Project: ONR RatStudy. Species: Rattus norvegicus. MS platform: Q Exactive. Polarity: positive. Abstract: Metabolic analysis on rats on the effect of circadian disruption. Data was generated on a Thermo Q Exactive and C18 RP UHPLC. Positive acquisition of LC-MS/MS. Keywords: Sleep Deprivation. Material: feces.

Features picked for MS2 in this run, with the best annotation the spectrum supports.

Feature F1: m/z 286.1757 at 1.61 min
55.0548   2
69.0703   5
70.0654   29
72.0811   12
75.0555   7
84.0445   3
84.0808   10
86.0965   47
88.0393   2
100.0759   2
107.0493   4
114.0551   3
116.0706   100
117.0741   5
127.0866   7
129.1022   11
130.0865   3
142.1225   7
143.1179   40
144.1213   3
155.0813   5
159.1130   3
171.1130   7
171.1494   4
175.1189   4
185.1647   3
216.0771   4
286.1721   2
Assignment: Likely formula C13H23N3O4 ([M+H]+, ion C13H24N3O4+). Estimated probability 0.96.
Fragment ions: 69.0703: C5H9+; 70.0654: C4H8N+; 72.0811: C4H10N+; 75.0555: C2H7N2O+; 84.0808: C5H10N+; 86.0965: C5H12N+; 107.0493: C7H7O+; 116.0706: C5H10NO2+; 127.0866: C6H11N2O+; 129.1022: C6H13N2O+; 142.1225: C8H16NO+; 143.1179: C7H15N2O+; 155.0813: C7H11N2O2+; 171.1130: C8H15N2O2+
Ranked candidates for C13H23N3O4 [M+H]+: Gly-Ile-Pro, CCC(C)C(NC(=O)CN)C(=O)N1CCCC1C(=O)O 0.50; Gly-Leu-Pro, CC(C)CC(NC(=O)CN)C(=O)N1CCCC1C(=O)O 0.07; not listed 0.43

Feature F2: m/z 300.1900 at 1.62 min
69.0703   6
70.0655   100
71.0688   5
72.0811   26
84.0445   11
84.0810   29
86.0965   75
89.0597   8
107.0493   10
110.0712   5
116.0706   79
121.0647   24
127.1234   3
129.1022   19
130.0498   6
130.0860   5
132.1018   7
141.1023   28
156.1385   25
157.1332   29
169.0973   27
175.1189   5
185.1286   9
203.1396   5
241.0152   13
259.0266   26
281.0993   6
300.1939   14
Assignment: Likely formula C14H25N3O4 ([M+H]+, ion C14H26N3O4+). Estimated probability 0.95.
Fragment ions: 69.0703: C5H9+; 70.0655: C4H8N+; 72.0811: C4H10N+; 84.0445: C4H6NO+; 84.0810: C5H10N+; 86.0965: C5H12N+; 107.0493: C7H7O+; 110.0712: C5H8N3+; 116.0706: C5H10NO2+; 121.0647: C8H9O+; 129.1022: C6H13N2O+; 130.0498: C5H8NO3+; 130.0860: C6H12NO2+; 132.1018: C6H14NO2+; 141.1023: C7H13N2O+; 156.1385: C9H18NO+; 157.1332: C8H17N2O+; 169.0973: C8H13N2O2+; 185.1286: C9H17N2O2+; 203.1396: C9H19N2O3+ loss of C5H7NO; 300.1939: precursor
Ranked candidates for C14H25N3O4 [M+H]+: Ala-Ile-Pro, CCC(C)C(NC(=O)C(C)N)C(=O)N1CCCC1C(=O)O 0.50; Ala-Leu-Pro, CC(C)CC(NC(=O)C(C)N)C(=O)N1CCCC1C(=O)O 0.04; Leu-Ala-Pro, CC(C)CC(N)C(=O)NC(C)C(=O)N1CCCC1C(=O)O 0.03; not listed 0.43

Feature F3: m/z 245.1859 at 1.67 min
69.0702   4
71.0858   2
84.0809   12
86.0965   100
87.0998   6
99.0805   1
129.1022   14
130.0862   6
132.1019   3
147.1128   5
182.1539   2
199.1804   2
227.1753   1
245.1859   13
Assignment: [M+H]+ of C12H24N2O3. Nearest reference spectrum Leucylleucine, CC(C)CC(N)C(=O)NC(CC(C)C)C(=O)O; the fit is partial, so an isomer is as likely. The spectrum does not separate it from H-Leu-Ile-OH (CCC(C)C(NC(=O)C(N)CC(C)C)C(=O)O).
Fragment ions: 86.0965: C5H12N+; 132.1019: C6H14NO2+; 147.1128: C6H15N2O2+ loss of C6H10O; 199.1804: C11H23N2O+ loss of CH2O2; 227.1753: C12H23N2O2+ loss of H2O; 245.1859: precursor

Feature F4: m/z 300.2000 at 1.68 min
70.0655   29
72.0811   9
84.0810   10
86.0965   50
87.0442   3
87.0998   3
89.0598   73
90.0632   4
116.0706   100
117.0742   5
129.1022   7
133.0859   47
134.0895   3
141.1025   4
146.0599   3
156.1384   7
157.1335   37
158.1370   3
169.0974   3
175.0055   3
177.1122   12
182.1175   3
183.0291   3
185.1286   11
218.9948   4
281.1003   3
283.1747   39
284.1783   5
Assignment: Composition C12H30NO7+; not identified further. Likely class: Organooxygen compounds. Estimated probability 0.99.
Fragment ions: 89.0598: C4H9O2+; 133.0859: C6H13O3+; 156.1384: C9H18NO+; 283.1747: C12H27O7+ loss of NH3

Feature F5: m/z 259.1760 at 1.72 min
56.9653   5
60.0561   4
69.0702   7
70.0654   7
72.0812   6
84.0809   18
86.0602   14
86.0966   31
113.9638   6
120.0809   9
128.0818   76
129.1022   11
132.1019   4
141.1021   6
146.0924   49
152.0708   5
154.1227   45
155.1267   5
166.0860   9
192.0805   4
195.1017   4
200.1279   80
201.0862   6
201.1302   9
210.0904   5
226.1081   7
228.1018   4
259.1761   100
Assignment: Likely formula C11H22N4O3 ([M+H]+, ion C11H23N4O3+). Estimated probability 0.98.
Fragment ions: 69.0702: C5H9+; 70.0654: C4H8N+; 72.0812: C4H10N+; 84.0809: C5H10N+; 86.0602: C4H8NO+; 86.0966: C5H12N+; 120.0809: C8H10N+; 128.0818: C5H10N3O+; 129.1022: C6H13N2O+; 132.1019: C6H14NO2+; 141.1021: C7H13N2O+; 146.0924: C5H12N3O2+; 152.0708: C8H10NO2+; 154.1227: C9H16NO+; 166.0860: C9H12NO2+ loss of C2H11N3O; 200.1279: C10H18NO3+ loss of CH5N3; 259.1761: precursor

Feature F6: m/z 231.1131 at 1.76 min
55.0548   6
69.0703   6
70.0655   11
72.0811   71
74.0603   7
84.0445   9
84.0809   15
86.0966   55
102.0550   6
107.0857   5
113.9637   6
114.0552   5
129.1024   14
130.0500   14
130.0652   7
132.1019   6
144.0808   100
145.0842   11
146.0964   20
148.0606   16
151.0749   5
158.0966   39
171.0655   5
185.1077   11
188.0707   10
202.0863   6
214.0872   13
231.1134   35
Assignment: Likely formula C13H14N2O2 ([M+H]+, ion C13H15N2O2+). Estimated probability 0.91.
Fragment ions: 55.0548: C4H7+; 69.0703: C5H9+; 70.0655: C4H8N+; 72.0811: C4H10N+; 74.0603: C3H8NO+; 84.0445: C4H6NO+; 84.0809: C5H10N+; 102.0550: C4H8NO2+; 107.0857: C8H11+; 114.0552: C5H8NO2+; 130.0652: C9H8N+; 144.0808: C10H10N+ loss of C3H5NO2; 146.0964: C10H12N+ loss of C3H3NO2; 151.0749: C9H11O2+ loss of C4H4N2; 158.0966: C11H12N+ loss of C2H3NO2; 185.1077: C12H13N2+ loss of CH2O2; 188.0707: C11H10NO2+ loss of C2H5N; 202.0863: C12H12NO2+ loss of CH3N; 214.0872: C13H12NO2+ loss of NH3; 231.1134: precursor
Ranked candidates for C13H14N2O2 [M+H]+: CN1Cc2[nH]c3ccccc3c2CC1C(=O)O 0.15; Cc1cccc2c3c([nH]c12)CNC(C(=O)O)C3 0.06; Cc1ccc2[nH]c3c(c2c1)CC(C(=O)O)NC3 0.05; not listed 0.74

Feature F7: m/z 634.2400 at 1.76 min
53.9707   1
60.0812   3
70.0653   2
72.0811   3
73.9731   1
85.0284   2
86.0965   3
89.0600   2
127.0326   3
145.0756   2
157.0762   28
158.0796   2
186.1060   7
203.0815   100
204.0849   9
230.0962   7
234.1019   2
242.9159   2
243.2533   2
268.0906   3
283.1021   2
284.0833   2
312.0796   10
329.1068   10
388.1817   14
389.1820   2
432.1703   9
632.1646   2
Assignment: Unknown.

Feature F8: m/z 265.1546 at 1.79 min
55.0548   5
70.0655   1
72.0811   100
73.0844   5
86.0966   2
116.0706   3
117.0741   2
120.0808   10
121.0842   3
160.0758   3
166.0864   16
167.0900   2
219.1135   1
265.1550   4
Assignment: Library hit: Valylphenylalanine; C14H20N2O3; [M+H]+; O=C(NC(Cc1ccccc1)C(=O)O)C(N)C(C)C.
Fragment ions: 55.0548: C4H7+; 70.0655: C4H8N+; 72.0811: C4H10N+ valine immonium; 86.0966: C5H12N+; 116.0706: C5H10NO2+; 120.0808: C8H10N+ phenylalanine immonium; 166.0864: C9H12NO2+ (*NC(Cc1ccccc1)C(=O)O); 265.1550: precursor
